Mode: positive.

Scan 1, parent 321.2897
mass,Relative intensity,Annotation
321.290,6,C20H37N2O+ precursor
253.227,34,C15H29N2O+ (loss of C5H8)
251.212,11,C15H27N2O+ (loss of C5H10)
185.165,35,C10H21N2O+
183.149,26,C10H19N2O+
129.102,18,C6H13N2O+
117.102,100,C5H13N2O+
100.076,36,C5H10NO+
98.060,6,C5H8NO+
84.081,5,C5H10N+
72.081,4,C4H10N+
69.070,12,C5H9+
Interpretation: Tentative composition C20H37N2O+. Retention time: 8.4 min.

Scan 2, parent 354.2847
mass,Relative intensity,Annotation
175.133,11,C9H19O3+
117.091,90,C6H13O2+
115.075,5,C6H11O2+
59.049,100,C3H7O+
57.034,7,C3H5O+
Interpretation: Ion C17H40NO6+, likely [M+NH4]+ of C17H36O6; structure open. Retention time: 8.4 min.
Chance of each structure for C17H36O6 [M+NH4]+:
- CCOCC(C)OCC(C)OCC(C)OCC(C)OCC(C)O: 0.46
- CCOC(C)COC(C)COC(C)COC(C)COC(C)CO: 0.29
- something else: 0.25

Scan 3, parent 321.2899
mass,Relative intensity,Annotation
321.290,6,C20H37N2O+ precursor
253.227,33,C15H29N2O+ (loss of C5H8)
251.212,10,C15H27N2O+ (loss of C5H10)
185.165,35,C10H21N2O+
183.149,24,C10H19N2O+
129.102,17,C6H13N2O+
117.102,100,C5H13N2O+
100.075,35,C5H10NO+
98.060,6,C5H8NO+
84.080,5,C5H10N+
69.070,13,C5H9+
Interpretation: Tentative composition C20H37N2O+. Retention time: 8.4 min.

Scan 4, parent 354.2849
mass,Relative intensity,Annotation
175.133,11,C9H19O3+
135.101,5,C6H15O3+
117.091,95,C6H13O2+
99.079,6,C6H11O+
59.049,100,C3H7O+
57.033,7,C3H5O+
Interpretation: Ion C17H40NO6+, likely [M+NH4]+ of C17H36O6; structure open. Retention time: 8.4 min.
Chance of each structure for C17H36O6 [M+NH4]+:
- CCOCC(C)OCC(C)OCC(C)OCC(C)OCC(C)O: 0.46
- CCOC(C)COC(C)COC(C)COC(C)COC(C)CO: 0.29
- something else: 0.25

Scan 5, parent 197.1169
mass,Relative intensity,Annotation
197.117,82,C11H17O3+ precursor
182.109,6,
179.106,100,C11H15O2+ (loss of H2O)
161.096,27,C11H13O+ (loss of 2 H2O)
151.112,7,C10H15O+ (loss of CH2O2)
137.096,6,C9H13O+ (loss of C2H4O2)
135.117,45,C10H15+ (loss of CH2O3)
133.101,24,C10H13+ (loss of CH2O2 + H2O)
107.085,23,C8H11+ (loss of C3H6O3)
93.069,5,C7H9+
Interpretation: C11H16O3, seen as [M+H]+. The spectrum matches Loliolide, CC1(C)CC(O)CC2(C)OC(=O)C=C12 (MSI level 2). Retention time: 8.5 min.

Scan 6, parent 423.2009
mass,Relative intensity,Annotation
423.197,25,C22H31O8+ precursor
405.191,21,C22H29O7+ (loss of H2O)
387.181,16,C22H27O6+ (loss of 2 H2O)
369.169,25,C22H25O5+ (loss of 3 H2O)
343.189,12,C21H27O4+ (loss of CH4O4)
341.174,37,C21H25O4+ (loss of CH6O4)
331.117,15,
327.159,12,C20H23O4+ (loss of C2H8O4)
317.175,25,C19H25O4+
303.121,15,C17H19O5+
289.179,26,C18H25O3+
287.162,13,
285.112,32,
261.148,12,C16H21O3+
257.117,29,C16H17O3+
245.153,12,C16H21O2+
233.117,12,C14H17O3+
205.123,12,C13H17O2+
195.101,38,C11H15O3+
191.071,13,C11H11O3+
189.091,14,C12H13O2+
183.065,22,C9H11O4+
165.055,16,C9H9O3+
163.075,18,C10H11O2+
153.091,37,C9H13O2+
137.060,16,C8H9O2+
135.081,12,C9H11O+
125.096,100,C8H13O+
121.065,43,C8H9O+
111.044,16,C6H7O2+
109.064,23,C7H9O+
101.023,12,C4H5O3+
97.101,14,C7H13+
83.085,28,C6H11+
83.049,24,C5H7O+
69.033,13,C4H5O+
Interpretation: Ion C22H31O8+, likely [M+H]+ of C22H30O8; structure open. Retention time: 8.4 min.

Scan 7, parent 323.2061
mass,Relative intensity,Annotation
305.176,4,
265.144,4,
131.070,100,C6H11O3+
117.102,8,
117.091,4,C6H13O2+
103.075,22,C5H11O2+
59.049,88,C3H7O+
Interpretation: Ion C15H31O7+, likely [M+H]+ of C15H30O7; structure open. Retention time: 8.6 min.

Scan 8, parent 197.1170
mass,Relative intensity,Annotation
197.117,82,C11H17O3+ precursor
179.106,100,C11H15O2+ (loss of H2O)
161.096,24,C11H13O+ (loss of 2 H2O)
151.112,6,C10H15O+ (loss of CH2O2)
137.096,5,C9H13O+ (loss of C2H4O2)
135.117,43,C10H15+ (loss of CH2O3)
133.101,25,C10H13+ (loss of CH2O2 + H2O)
107.085,20,C8H11+ (loss of C3H6O3)
93.069,6,C7H9+
Interpretation: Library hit: Loliolide; C11H16O3; [M+H]+; CC1(C)CC(O)CC2(C)OC(=O)C=C12. A positional isomer or stereoisomer could give the same spectrum. Retention time: 8.3 min.

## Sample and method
Source given for the study: environmental samples
Instrument: Q Exactive
Preparation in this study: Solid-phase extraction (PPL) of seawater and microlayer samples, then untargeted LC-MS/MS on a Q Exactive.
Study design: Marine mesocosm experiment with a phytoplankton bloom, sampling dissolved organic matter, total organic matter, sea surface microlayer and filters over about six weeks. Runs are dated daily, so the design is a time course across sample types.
Setting: seaspray mesocosm
Material: filter
Extract: solid-phase extraction (PPL)
Project: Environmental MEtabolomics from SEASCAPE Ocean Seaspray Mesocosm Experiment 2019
